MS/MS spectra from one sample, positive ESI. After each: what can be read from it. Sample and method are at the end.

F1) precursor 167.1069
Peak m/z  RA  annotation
167.106  72  precursor
149.096  72  C10H13O+ loss of H2O
131.086  47  C10H11+ loss of 2 H2O
121.101  26  C9H13+ loss of CH2O2
109.065  100  C7H9O+ loss of C3H6O
107.086  59  C8H11+ loss of C2H4O2
93.071  20  C7H9+ loss of C3H6O2
91.055  14  C7H7+ loss of C3H8O2
84.960  16
79.055  14  C6H7+ loss of C4H8O2
Interpretation: The ion is C10H15O2+. Eluted at 209 s.

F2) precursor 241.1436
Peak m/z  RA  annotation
241.144  15  precursor
223.133  58  C13H19O3+ loss of H2O
165.091  18  C10H13O2+ loss of C3H8O2
125.096  11  C8H13O+ loss of C5H8O3
123.117  28  C9H15+ loss of C4H6O4
121.101  12  C9H13+ loss of C4H8O4
109.065  11  C7H9O+ loss of C6H12O3
107.086  15  C8H11+ loss of C5H10O4
101.024  100  C4H5O3+ loss of C9H16O
85.029  20  C4H5O2+ loss of C9H16O2
Interpretation: Likely formula C13H20O4 ([M+H]+, ion C13H21O4+). Eluted at 216 s.

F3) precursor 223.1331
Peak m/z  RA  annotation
223.132  28  precursor
177.090  8
167.070  5  C9H11O3+ loss of C4H8
149.096  6
135.081  6  C9H11O+ loss of C4H8O2
123.117  18  C9H15+ loss of C4H4O3
121.102  7  C9H13+ loss of C4H6O3
121.065  7  C8H9O+ loss of C5H10O2
107.086  8  C8H11+ loss of C5H8O3
101.024  100  C4H5O3+ loss of C9H14
Interpretation: The ion is C13H19O3+. Eluted at 217 s.

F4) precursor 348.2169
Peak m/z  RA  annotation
348.217  100  precursor
330.208  2
316.191  62  C19H26NO3+ loss of CH4O
304.228  3  C19H30NO2+ loss of CO2
298.180  2
270.184  2
124.112  14  C8H14N+
107.086  2
96.081  2
74.097  1
Interpretation: Likely formula C20H29NO4 ([M+H]+, ion C20H30NO4+). Eluted at 226 s.

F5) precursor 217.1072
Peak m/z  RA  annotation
217.107  43  precursor
173.081  59  C8H13O4+ loss of C2H4O
155.070  100  C8H11O3+ loss of C2H6O2
129.055  14  C6H9O3+ loss of C4H8O2
127.076  8  C7H11O2+ loss of C3H6O3
111.044  69  C6H7O2+ loss of C4H10O3
101.060  18  C5H9O2+ loss of C5H8O3
89.060  12  C4H9O2+ loss of C6H8O3
83.050  26  C5H7O+ loss of C5H10O4
55.055  12  C4H7+ loss of C6H10O5
Interpretation: The ion is C10H17O5+. Eluted at 228 s.

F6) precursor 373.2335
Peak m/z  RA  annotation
337.211  21
228.159  17  C12H22NO3+ loss of C6H11NO3
218.135  12
210.149  100  C12H20NO2+ loss of C6H13NO4
182.154  43  C11H20NO+ loss of C7H13NO5
128.071  13  C6H10NO2+
114.092  50  C6H12NO+
111.044  13  C6H7O2+
100.113  27  C6H14N+
74.097  30  C4H12N+
Interpretation: Likely formula C18H32N2O6 ([M+H]+, ion C18H33N2O6+). Eluted at 232 s.
Possible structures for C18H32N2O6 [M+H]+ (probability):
  O=C(O)CCCCC(=O)NCCCCCCNC(=O)CCCCC(=O)O, p=31%
  not listed, p=69%

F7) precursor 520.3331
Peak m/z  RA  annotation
505.167  2
177.113  6  C8H17O4+ (*CCOCCOCCOCCO)
133.086  42  C6H13O3+ (*CCOCCOCCO)
99.918  3
89.060  100  C4H9O2+ (*CCOCCO)
87.044  8  C4H7O2+
74.097  19
64.011  2
Interpretation: C22H46O12, seen as [M+NH4]+; assigned to undecaethylene glycol, OCCOCCOCCOCCOCCOCCOCCOCCOCCOCCOCCO. Class: Organooxygen compounds. Eluted at 233 s.
Possible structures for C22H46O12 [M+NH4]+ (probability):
  undecaethylene glycol, OCCOCCOCCOCCOCCOCCOCCOCCOCCOCCOCCO, p=94%
  not listed, p=6%

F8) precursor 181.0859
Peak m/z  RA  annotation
181.086  42  precursor
163.112  7
163.075  12
157.948  13
139.075  10  C8H11O2+ loss of C2H2O
135.081  100  C9H11O+ loss of CH2O2
121.101  9
121.065  19  C8H9O+ loss of C2H4O2
107.086  12  C8H11+ loss of C2H2O3
93.070  10  C7H9+ loss of C3H4O3
Interpretation: The ion is C10H13O3+. Eluted at 238 s.

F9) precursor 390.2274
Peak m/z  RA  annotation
390.227  100  precursor
346.237  11
330.205  2
328.227  2
220.133  18  C13H18NO2+ loss of C9H14O3
153.091  4  C9H13O2+
125.096  3  C8H13O+
107.086  6  C8H11+
93.070  3  C7H9+
74.097  9  C4H12N+
Interpretation: The ion is C22H32NO5+. Eluted at 238 s.

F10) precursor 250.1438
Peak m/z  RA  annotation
250.144  57  precursor
233.113  2
232.133  3
232.097  3
206.118  31  C12H16NO2+ loss of C2H4O
204.139  3
188.107  8  C12H14NO+ loss of C2H6O2
138.055  100  C7H8NO2+ loss of C7H12O
122.060  3
110.060  6  C6H8NO+ loss of C8H12O2
Interpretation: The ion is C14H20NO3+. Eluted at 240 s.

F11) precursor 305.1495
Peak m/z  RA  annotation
305.149  14  precursor
259.134  9
213.126  7
199.112  7  C14H15O+ loss of C2H6N2O3
182.082  14  C9H12NO3+ loss of C7H9NO
171.117  8  C13H15+ loss of C3H6N2O4
164.071  100  C9H10NO2+ loss of C7H11NO2
152.071  27  C8H10NO2+ loss of C8H11NO2
136.076  87  C8H10NO+ loss of C8H11NO3
124.076  8  C7H10NO+ loss of C9H11NO3
Interpretation: The ion is C16H21N2O4+. Class: Pyridines and derivatives. Eluted at 243 s.

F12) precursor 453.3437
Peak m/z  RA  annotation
453.343  100  precursor
435.333  45
336.228  16  C18H30N3O3+ loss of C6H15NO
326.280  12
226.191  17  C12H24N3O+
210.149  57  C12H20NO2+
209.165  55  C12H21N2O+
182.154  21  C11H20NO+
100.113  86  C6H14N+
74.097  11  C4H12N+
Interpretation: The ion is C24H45N4O4+. Class: Lactams. Eluted at 244 s.

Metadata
Source given for the study: environmental samples
Acquired on: Q Exactive HF
Preparation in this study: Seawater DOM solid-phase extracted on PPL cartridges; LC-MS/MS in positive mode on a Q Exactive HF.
Setting: incubation experiment E2
Material: seawater dissolved organic matter
Extract: PPL solid-phase extraction
Method: LC-MS/MS positive mode, Q Exactive HF
Study: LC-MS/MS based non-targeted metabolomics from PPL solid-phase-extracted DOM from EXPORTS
Tags: DOM, LC-MS/MS
MassIVE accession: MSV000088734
